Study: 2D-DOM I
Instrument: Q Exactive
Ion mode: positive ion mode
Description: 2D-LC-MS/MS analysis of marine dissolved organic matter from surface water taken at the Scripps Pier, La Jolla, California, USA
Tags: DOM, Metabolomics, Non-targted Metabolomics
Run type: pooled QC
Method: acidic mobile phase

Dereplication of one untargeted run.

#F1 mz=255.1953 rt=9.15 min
- Dominant (above 33% of base peak): 107.0859 [C8H11+]	109.1016 [C8H13+]	121.1015 [C9H13+]	177.1637 [C13H21+ (C2H6O3 lost)]	191.1795 [C14H23+ (CH2O2 + H2O lost)]	219.1745 [C15H23O+ (2 H2O lost)]	237.1849 [C15H25O2+ (H2O lost)]
- Intermediate (8-33%): 95.0861 [C7H11+]	135.1170 [C10H15+]	137.0962 [C9H13O+]	151.1119 [C10H15O+]	161.1325 [C12H17+ (C3H10O3 lost)]	177.1274 [C12H17O+ (C3H10O2 lost)]	179.1430 [C12H19O+ (C3H8O2 lost)]
Call: Composition C15H27O3+; not identified further.

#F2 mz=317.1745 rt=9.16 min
- Dominant (above 33% of base peak): 317.1749 [C19H25O4+ (precursor)]
- Intermediate (8-33%): 81.0705 [C6H9+]	95.0859 [C7H11+]	109.1017 [C8H13+]	169.1013 [C13H13+]	197.1334 [C15H17+]	211.1125 [C15H15O+]	240.1101	243.1380 [C16H19O2+ (C3H6O2 lost)]	257.1181 [C16H17O3+ (C3H8O lost)]	257.1541 [C17H21O2+ (C2H4O2 lost)]	285.1499 [C18H21O3+ (CH4O lost)]	299.1642 [C19H23O3+ (H2O lost)]	299.2010
Call: Composition C19H25O4+; not identified further.

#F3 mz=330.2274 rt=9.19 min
- Dominant (above 33% of base peak): 189.0912	249.1120	263.1645 [C16H23O3+ (CH9NO2 lost)]	281.1752 [C16H25O4+ (CH7NO lost)]
- Intermediate (8-33%): 133.1014 [C10H13+]	161.0961 [C11H13O+]	175.0759 [C11H11O2+]	179.1065 [C11H15O2+]	207.1013	217.0863	221.1173	235.1693 [C15H23O2+ (C2H9NO3 lost)]	245.1537 [C16H21O2+ (CH11NO3 lost)]	281.1395
Call: Likely formula C17H28O5 ([M+NH4]+, ion C17H32NO5+).

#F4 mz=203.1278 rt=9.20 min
- Dominant (above 33% of base peak): 97.1017 [C7H13+]	125.0964 [C8H13O+ (C2H6O3 lost)]
- Intermediate (8-33%): 83.0862 [C6H11+]	107.0859 [C8H11+ (C2H8O4 lost)]	135.0806 [C9H11O+ (CH8O3 lost)]	153.0910 [C9H13O2+ (CH6O2 lost)]	203.1279 [C10H19O4+ (precursor)]
- Minor (below 8%): 79.0549 [C6H7+]	81.0705 [C6H9+]	93.0704 [C7H9+]	111.0807	117.0702	157.1224 [C9H17O2+ (CH2O2 lost)]	171.1017 [C9H15O3+ (CH4O lost)]
Call: Composition C10H19O4+; not identified further. May be an in-source fragment.

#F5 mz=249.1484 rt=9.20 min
- Dominant (above 33% of base peak): 171.1168 [C13H15+ (C2H6O3 lost)]	189.1275 [C13H17O+ (C2H4O2 lost)]	217.1223 [C14H17O2+ (CH4O lost)]	249.1500 [C15H21O3+ (precursor)]
- Intermediate (8-33%): 119.0857 [C9H11+]	133.1013 [C10H13+]	147.0805 [C10H11O+]	161.0961 [C11H13O+ (C4H8O2 lost)]	175.0757 [C11H11O2+ (C4H10O lost)]	175.1119 [C12H15O+ (C3H6O2 lost)]	189.0916 [C12H13O2+ (C3H8O lost)]	203.1796	217.0894	231.1381 [C15H19O2+ (H2O lost)]
Call: Composition C15H21O3+; not identified further.

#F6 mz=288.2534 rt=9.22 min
- Dominant (above 33% of base peak): 88.0762 [C4H10NO+]	106.0866 [C4H12NO2+]
- Intermediate (8-33%): 227.2006 [C14H27O2+ (C2H7NO lost)]
- Minor (below 8%): 85.1018 [C6H13+]	211.1693	239.1641	270.2790
Call: Lauryl diethanolamide, CCCCCCCCCCCC(=O)N(CCO)CCO or a close isomer (C16H33NO3, [M+H]+). Likely class: Fatty Acyls.
Chance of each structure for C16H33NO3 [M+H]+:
Lauryl diethanolamide, CCCCCCCCCCCC(=O)N(CCO)CCO: 14%
not listed: 86%

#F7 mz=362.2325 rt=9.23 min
- Dominant (above 33% of base peak): 174.0915 [C11H12NO+]	192.1020 [C11H14NO2+]	210.1126 [C11H16NO3+]
- Intermediate (8-33%): 91.0548 [C7H7+]	129.0702 [C10H9+]	344.2230 [C21H30NO3+ (H2O lost)]	362.2343 [C21H32NO4+ (precursor)]
- Minor (below 8%): 88.0398 [C3H6NO2+]	93.0706	105.0703 [C8H9+]	132.0811	133.0648	175.0750 [C11H11O2+]	345.1346
Call: Composition C21H32NO4+; not identified further.

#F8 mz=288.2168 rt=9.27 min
- Dominant (above 33% of base peak): 88.0763	106.0867	211.1693 [C13H23O2+ (C2H7NO2 lost)]	239.1642 [C14H23O3+ (CH7NO lost)]
- Intermediate (8-33%): 85.1018 [C6H13+]	175.1482 [C13H19+]	225.1121	227.2004 [C14H27O2+ (CH3NO2 lost)]
- Minor (below 8%): 121.1014 [C9H13+]	135.1170 [C10H15+]	161.0961	189.0910	270.2793	271.1911 [C15H27O4+ (NH3 lost)]
Call: Composition C15H30NO4+; not identified further.
